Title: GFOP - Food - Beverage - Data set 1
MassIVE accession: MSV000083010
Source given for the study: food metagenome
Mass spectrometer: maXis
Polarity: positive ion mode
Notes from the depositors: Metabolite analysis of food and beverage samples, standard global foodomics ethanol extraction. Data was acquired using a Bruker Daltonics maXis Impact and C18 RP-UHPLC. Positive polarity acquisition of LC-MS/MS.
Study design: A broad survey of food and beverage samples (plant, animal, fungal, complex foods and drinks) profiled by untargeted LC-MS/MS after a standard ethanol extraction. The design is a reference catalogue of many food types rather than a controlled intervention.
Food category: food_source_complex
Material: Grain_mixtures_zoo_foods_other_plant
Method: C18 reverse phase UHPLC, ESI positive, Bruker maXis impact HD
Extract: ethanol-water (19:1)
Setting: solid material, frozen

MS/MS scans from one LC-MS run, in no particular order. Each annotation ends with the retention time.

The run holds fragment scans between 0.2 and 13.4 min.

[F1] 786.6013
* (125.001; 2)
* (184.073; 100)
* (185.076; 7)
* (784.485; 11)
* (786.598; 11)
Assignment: Ion formula C44H85NO8P+; adduct and structure open. Class: Glycerophospholipids. It comes off at 788 s.
Peaks:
  m/z 184.073 C5H15NO4P+
  m/z 786.598 precursor

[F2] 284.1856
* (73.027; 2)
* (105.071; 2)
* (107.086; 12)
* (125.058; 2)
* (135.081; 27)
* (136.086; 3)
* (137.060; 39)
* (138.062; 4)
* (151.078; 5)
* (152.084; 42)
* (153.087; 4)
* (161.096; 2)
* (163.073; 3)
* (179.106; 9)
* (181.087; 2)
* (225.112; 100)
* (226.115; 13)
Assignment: Ion formula C15H26NO4+; adduct and structure open. It comes off at 217 s.
Peaks:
  m/z 107.086 C8H11+
  m/z 135.081 C9H11O+
  m/z 137.060 C8H9O2+
  m/z 152.084 C9H12O2+•
  m/z 225.112 C12H17O4+ (C3H9N lost)

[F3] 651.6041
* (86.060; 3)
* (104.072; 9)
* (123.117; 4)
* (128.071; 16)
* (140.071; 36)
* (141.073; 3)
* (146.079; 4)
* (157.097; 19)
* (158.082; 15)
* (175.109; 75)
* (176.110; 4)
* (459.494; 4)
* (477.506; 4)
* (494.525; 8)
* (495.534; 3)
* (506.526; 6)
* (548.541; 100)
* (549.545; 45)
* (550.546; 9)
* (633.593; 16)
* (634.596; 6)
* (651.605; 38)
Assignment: Likely formula C40H78N2O4 ([M+H]+, ion C40H79N2O4+). It comes off at 648 s.
Peaks:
  m/z 123.117 C9H15+
  m/z 128.071 C6H10NO2+
  m/z 140.071 C7H10NO2+
  m/z 157.097 C7H13N2O2+
  m/z 158.082 C7H12NO3+
  m/z 175.109 C7H15N2O3+
  m/z 477.506 C33H65O+
  m/z 548.541 C36H70NO2+
  m/z 633.593 C40H77N2O3+ (H2O lost)
  m/z 651.605 precursor

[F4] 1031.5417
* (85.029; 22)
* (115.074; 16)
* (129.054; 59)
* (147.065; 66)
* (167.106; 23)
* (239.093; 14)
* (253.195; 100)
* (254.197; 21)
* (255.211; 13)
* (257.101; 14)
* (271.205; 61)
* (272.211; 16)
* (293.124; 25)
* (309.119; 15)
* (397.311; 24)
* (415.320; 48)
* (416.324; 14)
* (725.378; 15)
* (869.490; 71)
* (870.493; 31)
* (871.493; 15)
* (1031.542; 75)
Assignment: Ion formula C51H83O21+; adduct and structure open. Class: Steroids and steroid derivatives. It comes off at 280 s.
Peaks:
  m/z 85.029 C4H5O2+
  m/z 129.054 C6H9O3+
  m/z 147.065 C6H11O4+
  m/z 167.106 C10H15O2+
  m/z 253.195 C19H25+
  m/z 255.211 C19H27+
  m/z 271.205 C19H27O+
  m/z 293.124 C12H21O8+
  m/z 309.119 C12H21O9+
  m/z 397.311 C27H41O2+
  m/z 415.320 C27H43O3+
  m/z 725.378 C30H61O19+
  m/z 869.490 C45H73O16+
  m/z 1031.542 precursor

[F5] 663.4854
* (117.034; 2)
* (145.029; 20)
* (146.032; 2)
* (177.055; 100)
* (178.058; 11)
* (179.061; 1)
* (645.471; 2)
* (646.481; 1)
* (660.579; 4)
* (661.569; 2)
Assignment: Likely formula C39H66O8 ([M+H]+, ion C39H67O8+). Class: Cinnamic acids and derivatives. It comes off at 621 s.
Peaks:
  m/z 145.029 C9H5O2+
  m/z 177.055 C10H9O3+
Ranked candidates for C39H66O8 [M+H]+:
  COc1cc(C=CC(=O)OCCCCCCCCCCCCCCCCCCCCCCCCCC(=O)OCC(O)CO)ccc1O, p=0.46
  not listed, p=0.54

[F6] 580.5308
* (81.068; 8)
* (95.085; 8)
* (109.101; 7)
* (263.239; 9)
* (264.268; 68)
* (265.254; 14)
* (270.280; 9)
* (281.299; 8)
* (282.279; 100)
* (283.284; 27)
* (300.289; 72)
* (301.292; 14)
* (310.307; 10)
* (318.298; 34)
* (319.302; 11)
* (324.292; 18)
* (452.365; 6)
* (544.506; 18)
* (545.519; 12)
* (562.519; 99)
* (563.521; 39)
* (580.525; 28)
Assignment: Likely formula C36H69NO4 ([M+H]+, ion C36H70NO4+). It comes off at 638 s.
Peaks:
  m/z 95.085 C7H11+
  m/z 109.101 C8H13+
  m/z 264.268 C18H34N+
  m/z 265.254 C18H33O+
  m/z 270.280 C17H36NO+
  m/z 282.279 C18H36NO+
  m/z 300.289 C18H38NO2+
  m/z 545.519 C36H67NO2+•
  m/z 562.519 C36H68NO3+ (H2O lost)
  m/z 580.525 precursor

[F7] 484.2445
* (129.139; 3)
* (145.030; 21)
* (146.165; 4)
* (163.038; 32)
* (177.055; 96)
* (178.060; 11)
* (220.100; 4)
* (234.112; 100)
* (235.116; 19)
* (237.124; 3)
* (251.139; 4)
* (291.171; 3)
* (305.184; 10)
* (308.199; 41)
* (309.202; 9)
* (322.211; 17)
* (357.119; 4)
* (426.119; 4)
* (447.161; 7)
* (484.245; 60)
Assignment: Level 3: related to the [M+H]+ ion of Di-feruloyl-spermidine, COc1cc(C=CC(=O)NCCCCNCCCNC(=O)C=Cc2ccc(O)c(OC)c2)ccc1O, with -CH2 (-14.0157 Da). Likely C26H33N3O6, observed as [M+H]+. Probably one CH2 fewer (demethylated form or lower homolog); the site is not known. Treat the relationship as a lead only. It comes off at 224 s.
Peaks:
  m/z 146.165 C7H20N3+
  m/z 163.038 C7H5N3O2+•
  m/z 177.055 C10H9O3+
  m/z 234.112 C13H16NO3+
  m/z 291.171 C16H23N2O3+
  m/z 308.199 C18H28O4+•
  m/z 484.245 precursor

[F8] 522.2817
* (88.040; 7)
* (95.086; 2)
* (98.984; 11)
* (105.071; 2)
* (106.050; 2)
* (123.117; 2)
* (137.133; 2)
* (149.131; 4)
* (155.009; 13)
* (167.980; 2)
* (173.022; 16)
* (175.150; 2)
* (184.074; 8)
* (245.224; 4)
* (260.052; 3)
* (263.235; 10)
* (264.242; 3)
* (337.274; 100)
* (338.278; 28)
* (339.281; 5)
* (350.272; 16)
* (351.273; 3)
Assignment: Ion formula C24H45NO9P+; adduct and structure open. Class: Glycerophospholipids. It comes off at 400 s.
Peaks:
  m/z 88.040 C3H6NO2+
  m/z 98.984 H4O4P+
  m/z 173.022 C3H10O6P+
  m/z 184.074 C5H15NO4P+
  m/z 337.274 C21H37O3+

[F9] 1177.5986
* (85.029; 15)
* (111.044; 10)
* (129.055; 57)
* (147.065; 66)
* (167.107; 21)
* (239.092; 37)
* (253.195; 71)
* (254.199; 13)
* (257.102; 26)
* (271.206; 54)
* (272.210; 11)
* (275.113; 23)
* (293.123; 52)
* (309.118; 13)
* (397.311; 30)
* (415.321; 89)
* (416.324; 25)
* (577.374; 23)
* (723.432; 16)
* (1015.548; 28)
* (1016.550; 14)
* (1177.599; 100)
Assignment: Ion formula C57H93O25+; adduct and structure open. Class: Steroids and steroid derivatives. It comes off at 278 s.
Peaks:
  m/z 85.029 C4H5O2+
  m/z 111.044 C6H7O2+
  m/z 129.055 C6H9O3+
  m/z 147.065 C6H11O4+
  m/z 167.107 C10H15O2+
  m/z 239.092 C12H15O5+
  m/z 253.195 C19H25+
  m/z 257.102 C12H17O6+
  m/z 271.206 C19H27O+
  m/z 275.113 C12H19O7+
  m/z 293.123 C12H21O8+
  m/z 309.118 C12H21O9+
  m/z 397.311 C27H41O2+
  m/z 415.321 C27H43O3+
  m/z 723.432 C39H63O12+
  m/z 1015.548 C51H83O20+
  m/z 1177.599 precursor
Ranked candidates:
  CC1=C(CCC(C)COC2OC(CO)C(O)C(O)C2O)OC2CC3C4CC=C5CC(OC6OC(CO)C(OC7OC(C)C(OC8OC(C)C(O)C(O)C8O)C(O)C7O)C(O)C6OC6OC(C)C(O)C(O)C6O)CCC5(C)C4CCC3(C)C12 as [M+H]+, p=0.30
  CC1CCC2(OC1)OC1CC3C4CC=C5CC(OC6OC(CO)C(OC7OC(C)C(OC8OC(C)C(O)C(O)C8OC8OC(CO)C(O)C(O)C8O)C(O)C7O)C(O)C6OC6OC(C)C(O)C(O)C6O)CCC5(C)C4CCC3(C)C1C2C as [M+H]+, p=0.16
  Dichotomin, CC(CCC1(O)OC2CC3C4CC=C5CC(OC6OC(CO)C(OC7OC(C)C(OC8OC(C)C(O)C(O)C8O)C(O)C7O)C(O)C6OC6OC(C)C(O)C(O)C6O)CCC5(C)C4CCC3(C)C2C1C)COC1OC(CO)C(O)C(O)C1O as [M+H-H2O]+, p=0.05
  not listed, p=0.49

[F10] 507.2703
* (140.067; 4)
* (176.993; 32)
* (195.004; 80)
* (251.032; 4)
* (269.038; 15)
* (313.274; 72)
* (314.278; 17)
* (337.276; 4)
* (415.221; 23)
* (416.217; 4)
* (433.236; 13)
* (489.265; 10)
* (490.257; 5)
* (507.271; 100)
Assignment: [M+Na]+ of LPG 16:0, C22H45O9P. It comes off at 426 s.
Peaks:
  m/z 176.993 C3H7NaO5P+
  m/z 195.004 C3H9NaO6P+
  m/z 313.274 C19H37O3+
  m/z 415.221 C19H37NaO6P+ (C3H8O3 lost)
  m/z 433.236 C21H38O7P+ (CH7NaO2 lost)
  m/z 507.271 precursor

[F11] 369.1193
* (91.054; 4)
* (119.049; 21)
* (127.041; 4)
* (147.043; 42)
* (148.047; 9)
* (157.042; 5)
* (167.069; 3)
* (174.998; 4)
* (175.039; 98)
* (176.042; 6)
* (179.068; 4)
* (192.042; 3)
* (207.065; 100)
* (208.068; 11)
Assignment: Ion formula C17H21O9+; adduct and structure open. Class: Cinnamic acids and derivatives. It comes off at 265 s.
Peaks:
  m/z 91.054 C7H7+
  m/z 119.049 C8H7O+
  m/z 147.043 C9H7O2+
  m/z 175.039 C10H7O3+
  m/z 207.065 C11H11O4+

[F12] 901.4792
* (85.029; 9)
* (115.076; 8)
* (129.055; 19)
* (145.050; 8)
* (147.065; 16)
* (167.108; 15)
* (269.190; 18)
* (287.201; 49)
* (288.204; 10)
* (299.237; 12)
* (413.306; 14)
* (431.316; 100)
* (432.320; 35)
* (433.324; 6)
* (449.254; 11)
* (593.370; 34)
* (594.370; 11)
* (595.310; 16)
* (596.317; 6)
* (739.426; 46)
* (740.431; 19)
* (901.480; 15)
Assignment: Ion formula C45H73O18+; adduct and structure open. Class: Steroids and steroid derivatives. It comes off at 266 s.
Peaks:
  m/z 85.029 C4H5O2+
  m/z 115.076 C6H11O2+
  m/z 129.055 C6H9O3+
  m/z 145.050 C6H9O4+
  m/z 147.065 C6H11O4+
  m/z 269.190 C19H25O+
  m/z 287.201 C19H27O2+
  m/z 299.237 C21H31O+
  m/z 413.306 C27H41O3+
  m/z 431.316 C27H43O4+
  m/z 449.254 C25H37O7+
  m/z 593.370 C33H53O9+
  m/z 595.310 C31H47O11+
  m/z 739.426 C39H63O13+
  m/z 901.480 precursor

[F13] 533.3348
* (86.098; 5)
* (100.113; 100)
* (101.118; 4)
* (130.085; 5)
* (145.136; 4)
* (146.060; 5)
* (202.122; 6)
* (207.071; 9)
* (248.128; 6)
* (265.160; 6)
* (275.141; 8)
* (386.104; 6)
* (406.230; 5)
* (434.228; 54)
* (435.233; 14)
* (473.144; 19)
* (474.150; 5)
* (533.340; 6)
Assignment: Likely formula C28H44N4O6 ([M+H]+, ion C28H45N4O6+). It comes off at 248 s.
Peaks:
  m/z 100.113 C6H14N+
  m/z 146.060 C9H8NO+
  m/z 202.122 C13H16NO+
  m/z 248.128 C14H18NO3+
  m/z 434.228 C22H32N3O6+ (C6H13N lost)
  m/z 533.340 precursor
Ranked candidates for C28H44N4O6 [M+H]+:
  CCC(C)C(NC)C(=O)NC1C(=O)NC(CC(C)C)C(=O)NC(C(=O)O)Cc2ccc(cc2)OC1C(C)C (in silico), p=0.06
  CNC(CC(C)C)C(=O)NC1C(=O)NC(CC(C)C)C(=O)NC(C(=O)O)Cc2ccc(cc2)OC1C(C)C (in silico), p=0.04
  not listed, p=0.90

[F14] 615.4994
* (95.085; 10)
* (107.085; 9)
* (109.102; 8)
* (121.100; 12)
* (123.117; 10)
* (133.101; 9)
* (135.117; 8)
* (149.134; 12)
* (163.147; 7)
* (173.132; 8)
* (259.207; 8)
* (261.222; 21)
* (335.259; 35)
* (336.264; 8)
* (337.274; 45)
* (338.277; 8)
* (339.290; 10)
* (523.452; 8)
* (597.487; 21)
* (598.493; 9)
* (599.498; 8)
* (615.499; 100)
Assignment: Ion formula C39H67O5+; adduct and structure open. Class: Glycerolipids. It comes off at 595 s.
Peaks:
  m/z 95.085 C7H11+
  m/z 107.085 C8H11+
  m/z 109.102 C8H13+
  m/z 123.117 C9H15+
  m/z 133.101 C10H13+
  m/z 135.117 C10H15+
  m/z 173.132 C13H17+
  m/z 259.207 C18H27O+
  m/z 261.222 C18H29O+
  m/z 335.259 C21H35O3+
  m/z 337.274 C21H37O3+
  m/z 339.290 C21H39O3+
  m/z 523.452 C36H59O2+ (C3H8O3 lost)
  m/z 597.487 C39H65O4+ (H2O lost)
  m/z 615.499 precursor

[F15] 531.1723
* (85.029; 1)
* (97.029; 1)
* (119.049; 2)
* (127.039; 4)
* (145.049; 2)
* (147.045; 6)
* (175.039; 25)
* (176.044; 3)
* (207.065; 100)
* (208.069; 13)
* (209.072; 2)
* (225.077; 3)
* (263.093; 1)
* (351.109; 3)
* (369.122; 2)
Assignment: Ion formula C23H31O14+; adduct and structure open. Class: Cinnamic acids and derivatives. It comes off at 252 s.
Peaks:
  m/z 147.045 C9H7O2+
  m/z 175.039 C10H7O3+
  m/z 207.065 C11H11O4+

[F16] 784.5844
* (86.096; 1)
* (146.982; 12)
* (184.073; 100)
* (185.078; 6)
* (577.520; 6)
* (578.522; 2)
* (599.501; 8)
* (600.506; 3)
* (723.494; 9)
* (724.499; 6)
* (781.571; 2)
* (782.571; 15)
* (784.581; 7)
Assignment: Likely formula C44H82NO8P ([M+H]+, ion C44H83NO8P+). Class: Glycerophospholipids. It comes off at 542 s.
Peaks:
  m/z 184.073 C5H15NO4P+
  m/z 577.520 C37H69O4+
  m/z 784.581 precursor

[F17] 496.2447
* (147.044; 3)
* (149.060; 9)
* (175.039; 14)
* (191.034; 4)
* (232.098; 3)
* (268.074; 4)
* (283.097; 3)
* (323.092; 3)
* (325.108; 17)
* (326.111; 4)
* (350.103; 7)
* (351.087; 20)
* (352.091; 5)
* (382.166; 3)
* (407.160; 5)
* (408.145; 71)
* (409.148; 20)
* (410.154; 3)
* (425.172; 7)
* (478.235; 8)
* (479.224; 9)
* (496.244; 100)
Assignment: Likely formula C27H33N3O6 ([M+H]+, ion C27H34N3O6+). It comes off at 225 s.
Peaks:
  m/z 149.060 C9H9O2+
  m/z 175.039 C10H7O3+
  m/z 191.034 C10H7O4+
  m/z 283.097 C17H15O4+
  m/z 323.092 C19H15O5+
  m/z 325.108 C19H17O5+
  m/z 350.103 C20H16NO5+
  m/z 351.087 C20H15O6+
  m/z 407.160 C23H23N2O5+ (C4H11NO lost)
  m/z 408.145 C23H22NO6+ (C4H12N2 lost)
  m/z 425.172 C23H25N2O6+ (C4H9N lost)
  m/z 478.235 C27H32N3O5+ (H2O lost)
  m/z 496.244 precursor
Ranked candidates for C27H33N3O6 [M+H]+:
  COc1ccc2cc1Oc1cc(cc(OC)c1O)C=CC(=O)NCCCCNCCCNC(=O)C=C2, p=0.07
  COc1cc2ccc1Oc1cc(cc(OC)c1O)C=CC(=O)NCCCCNCCCNC(=O)C=C2 (in silico), p=0.05
  COc1c2ccc(c1OC)Oc1cc(ccc1O)C=CC(=O)NCCCNCCCCNC(=O)C=C2, p=0.04
  not listed, p=0.84

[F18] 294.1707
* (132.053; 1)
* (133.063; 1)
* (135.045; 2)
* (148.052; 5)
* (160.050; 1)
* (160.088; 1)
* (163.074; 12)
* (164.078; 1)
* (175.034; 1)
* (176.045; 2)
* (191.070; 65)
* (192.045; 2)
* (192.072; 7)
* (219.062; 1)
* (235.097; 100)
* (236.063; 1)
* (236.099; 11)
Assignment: Likely formula C16H24NO4 ([M]+, ion C16H24NO4+). Class: Cinnamic acids and derivatives. It comes off at 220 s.
Peaks:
  m/z 191.070 C11H11O3+
  m/z 235.097 C13H15O4+ (C3H9N lost)
Ranked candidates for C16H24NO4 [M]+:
  COc1ccc(C=CC(=O)OCC[N+](C)(C)C)cc1OC, p=0.48
  not listed, p=0.52

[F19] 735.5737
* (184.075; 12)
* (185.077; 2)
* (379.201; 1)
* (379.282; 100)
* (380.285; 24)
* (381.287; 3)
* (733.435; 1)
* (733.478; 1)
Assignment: Ion formula C42H80NaO8+; adduct and structure open. Class: Glycerolipids. It comes off at 518 s.
Peaks:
  m/z 379.282 C21H40NaO4+

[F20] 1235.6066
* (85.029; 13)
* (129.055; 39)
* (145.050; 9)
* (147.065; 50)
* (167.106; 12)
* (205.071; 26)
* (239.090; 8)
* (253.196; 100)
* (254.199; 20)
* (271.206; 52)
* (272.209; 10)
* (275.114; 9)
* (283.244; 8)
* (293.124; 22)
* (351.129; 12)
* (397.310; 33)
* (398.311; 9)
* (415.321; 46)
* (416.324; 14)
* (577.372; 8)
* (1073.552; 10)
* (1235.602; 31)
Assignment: Ion formula C59H95O27+; adduct and structure open. Class: Steroids and steroid derivatives. It comes off at 273 s.
Peaks:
  m/z 85.029 C4H5O2+
  m/z 129.055 C6H9O3+
  m/z 145.050 C6H9O4+
  m/z 147.065 C6H11O4+
  m/z 167.106 C10H15O2+
  m/z 205.071 C8H13O6+
  m/z 253.196 C19H25+
  m/z 271.206 C19H27O+
  m/z 275.114 C12H19O7+
  m/z 293.124 C12H21O8+
  m/z 351.129 C14H23O10+
  m/z 397.310 C27H41O2+
  m/z 415.321 C27H43O3+
  m/z 1073.552 C53H85O22+
  m/z 1235.602 precursor
Ranked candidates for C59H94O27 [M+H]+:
  CC(=O)OCC1OC(OC2CCC3(C)C(=CCC4C3CCC3(C)C4CC4OC(CCC(C)COC5OC(CO)C(O)C(O)C5O)=C(C)C43)C2)C(OC2OC(C)C(O)C(O)C2O)C(OC2OC(C)C(OC3OC(CO)C(O)C(O)C3O)C(O)C2O)C1O, p=0.30
  not listed, p=0.70

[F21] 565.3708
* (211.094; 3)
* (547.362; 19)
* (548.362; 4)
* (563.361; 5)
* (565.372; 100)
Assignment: Ion formula C30H54NaO8+; adduct and structure open. It comes off at 472 s.
Peaks:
  m/z 211.094 C9H16NaO4+
  m/z 547.362 C30H52NaO7+ (H2O lost)
  m/z 565.372 precursor
